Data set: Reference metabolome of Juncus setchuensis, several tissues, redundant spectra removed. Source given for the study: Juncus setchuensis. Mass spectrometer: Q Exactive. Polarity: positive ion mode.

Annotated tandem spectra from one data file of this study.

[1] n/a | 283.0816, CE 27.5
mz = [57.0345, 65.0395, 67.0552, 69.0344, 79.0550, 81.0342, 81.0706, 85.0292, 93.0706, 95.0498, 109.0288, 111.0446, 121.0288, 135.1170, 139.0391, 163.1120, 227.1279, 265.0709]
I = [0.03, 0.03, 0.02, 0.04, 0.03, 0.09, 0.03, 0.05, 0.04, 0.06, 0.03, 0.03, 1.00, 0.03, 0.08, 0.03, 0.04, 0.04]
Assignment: Composition C13H15O7+; not identified further.

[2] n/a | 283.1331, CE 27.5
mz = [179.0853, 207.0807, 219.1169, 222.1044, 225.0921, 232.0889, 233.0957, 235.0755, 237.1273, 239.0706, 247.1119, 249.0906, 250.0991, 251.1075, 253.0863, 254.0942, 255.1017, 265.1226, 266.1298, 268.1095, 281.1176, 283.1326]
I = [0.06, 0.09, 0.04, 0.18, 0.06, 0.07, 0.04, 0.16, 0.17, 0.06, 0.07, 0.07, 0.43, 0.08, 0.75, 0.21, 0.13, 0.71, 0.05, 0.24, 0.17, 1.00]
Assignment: Ion C18H19O3+, likely [M+H]+ of C18H18O3; structure open.

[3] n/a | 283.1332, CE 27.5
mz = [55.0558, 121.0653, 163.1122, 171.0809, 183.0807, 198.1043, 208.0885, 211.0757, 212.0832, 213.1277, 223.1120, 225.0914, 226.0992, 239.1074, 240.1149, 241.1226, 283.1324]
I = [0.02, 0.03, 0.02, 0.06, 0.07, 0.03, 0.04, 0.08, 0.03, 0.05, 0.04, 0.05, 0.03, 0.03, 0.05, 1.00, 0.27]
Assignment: Composition C18H19O3+; not identified further.

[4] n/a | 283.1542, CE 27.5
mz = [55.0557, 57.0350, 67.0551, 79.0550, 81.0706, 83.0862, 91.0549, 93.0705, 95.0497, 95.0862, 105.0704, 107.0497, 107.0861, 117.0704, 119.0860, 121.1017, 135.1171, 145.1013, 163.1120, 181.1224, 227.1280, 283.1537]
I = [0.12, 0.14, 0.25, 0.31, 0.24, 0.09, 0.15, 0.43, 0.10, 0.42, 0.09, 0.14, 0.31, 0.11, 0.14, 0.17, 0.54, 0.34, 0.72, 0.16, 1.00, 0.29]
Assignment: Ion C15H23O5+, likely [M+H]+ of C15H22O5; structure open.

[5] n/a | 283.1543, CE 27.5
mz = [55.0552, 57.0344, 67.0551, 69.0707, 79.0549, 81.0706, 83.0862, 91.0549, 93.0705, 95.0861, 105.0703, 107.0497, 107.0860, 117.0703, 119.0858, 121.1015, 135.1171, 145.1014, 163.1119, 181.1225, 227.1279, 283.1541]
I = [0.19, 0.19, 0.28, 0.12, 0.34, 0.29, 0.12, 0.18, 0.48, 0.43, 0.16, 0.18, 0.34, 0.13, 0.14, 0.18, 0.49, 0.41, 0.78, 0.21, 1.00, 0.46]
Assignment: Ion C15H23O5+, likely [M+H]+ of C15H22O5; structure open.

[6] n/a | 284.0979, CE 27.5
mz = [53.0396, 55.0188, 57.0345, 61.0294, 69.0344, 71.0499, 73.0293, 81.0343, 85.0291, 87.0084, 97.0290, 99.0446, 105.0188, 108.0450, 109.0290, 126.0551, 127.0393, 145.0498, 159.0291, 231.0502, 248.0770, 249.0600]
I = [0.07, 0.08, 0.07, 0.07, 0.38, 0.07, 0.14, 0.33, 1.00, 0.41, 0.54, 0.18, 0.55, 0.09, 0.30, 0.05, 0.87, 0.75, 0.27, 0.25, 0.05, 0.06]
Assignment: Ion C9H18NO9+, likely [M+NH4]+ of C9H14O9; structure open.
Ranked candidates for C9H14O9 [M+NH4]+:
O=C(O)CC(=O)OCC1OC(O)C(O)C(O)C1O, p=38%
not listed, p=62%

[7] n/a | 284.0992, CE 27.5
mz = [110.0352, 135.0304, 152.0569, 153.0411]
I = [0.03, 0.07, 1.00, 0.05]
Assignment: Ion C10H14N5O5+, likely [M+H]+ of C10H13N5O5; structure open. Class: Purine nucleosides.
Ranked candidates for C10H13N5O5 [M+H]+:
Guanosine, Nc1nc2c(ncn2C2OC(CO)C(O)C2O)c(=O)[nH]1, p=43%
not listed, p=57%

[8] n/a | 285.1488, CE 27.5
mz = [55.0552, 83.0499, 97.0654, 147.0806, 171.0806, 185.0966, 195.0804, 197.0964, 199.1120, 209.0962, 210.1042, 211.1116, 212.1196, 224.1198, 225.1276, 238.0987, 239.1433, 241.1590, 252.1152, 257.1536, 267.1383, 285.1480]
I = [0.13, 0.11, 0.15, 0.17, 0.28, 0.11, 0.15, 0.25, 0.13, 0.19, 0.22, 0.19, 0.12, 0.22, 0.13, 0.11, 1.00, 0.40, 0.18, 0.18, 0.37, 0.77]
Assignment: Composition C18H21O3+; not identified further.

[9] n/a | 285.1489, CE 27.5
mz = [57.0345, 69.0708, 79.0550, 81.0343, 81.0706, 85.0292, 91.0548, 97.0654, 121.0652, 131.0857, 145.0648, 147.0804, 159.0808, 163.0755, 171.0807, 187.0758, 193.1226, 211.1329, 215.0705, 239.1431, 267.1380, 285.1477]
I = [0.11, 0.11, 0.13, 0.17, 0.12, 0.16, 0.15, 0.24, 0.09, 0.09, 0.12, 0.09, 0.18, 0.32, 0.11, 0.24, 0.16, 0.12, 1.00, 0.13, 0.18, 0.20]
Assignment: Composition C18H21O3+; not identified further.

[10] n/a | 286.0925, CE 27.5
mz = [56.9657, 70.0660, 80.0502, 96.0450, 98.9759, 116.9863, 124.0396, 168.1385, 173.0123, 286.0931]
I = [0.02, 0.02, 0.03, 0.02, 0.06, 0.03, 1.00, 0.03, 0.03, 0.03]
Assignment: Composition C12H16NO7+; not identified further.
Ranked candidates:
Buchananine, O=C(OCC1OC(O)C(O)C(O)C1O)c1cccnc1 as [M+H]+, p=25%
O=CC(O)C(O)C(O)C(O)COC(=O)c1ccncc1 as [M+H]+, p=6%
O=CC(O)C(O)C(O)C(O)COC(=O)c1cccnc1 as [M+H]+, p=5%
N-Glucosylnicotinate, O=C(O)c1ccc[n+](C2OC(CO)C(O)C(O)C2O)c1 as [M]+, p=3%
not listed, p=61%

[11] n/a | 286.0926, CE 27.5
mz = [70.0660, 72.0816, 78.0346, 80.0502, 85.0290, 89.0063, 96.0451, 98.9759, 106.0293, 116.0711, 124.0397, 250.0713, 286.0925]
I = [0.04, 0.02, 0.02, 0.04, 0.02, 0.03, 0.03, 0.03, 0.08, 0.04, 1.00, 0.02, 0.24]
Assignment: Composition C12H16NO7+; not identified further.
Ranked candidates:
Buchananine, O=C(OCC1OC(O)C(O)C(O)C1O)c1cccnc1 as [M+H]+, p=25%
O=CC(O)C(O)C(O)C(O)COC(=O)c1ccncc1 as [M+H]+, p=6%
O=CC(O)C(O)C(O)C(O)COC(=O)c1cccnc1 as [M+H]+, p=5%
N-Glucosylnicotinate, O=C(O)c1ccc[n+](C2OC(CO)C(O)C(O)C2O)c1 as [M]+, p=3%
not listed, p=61%

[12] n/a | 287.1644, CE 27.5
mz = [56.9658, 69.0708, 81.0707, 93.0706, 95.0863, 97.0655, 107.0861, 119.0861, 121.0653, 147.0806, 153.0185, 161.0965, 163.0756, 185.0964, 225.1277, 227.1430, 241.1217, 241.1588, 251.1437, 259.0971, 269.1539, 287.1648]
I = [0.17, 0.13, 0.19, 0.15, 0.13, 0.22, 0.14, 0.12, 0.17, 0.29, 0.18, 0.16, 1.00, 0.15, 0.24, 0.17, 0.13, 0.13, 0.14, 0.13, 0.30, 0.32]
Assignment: Composition C18H23O3+; not identified further.
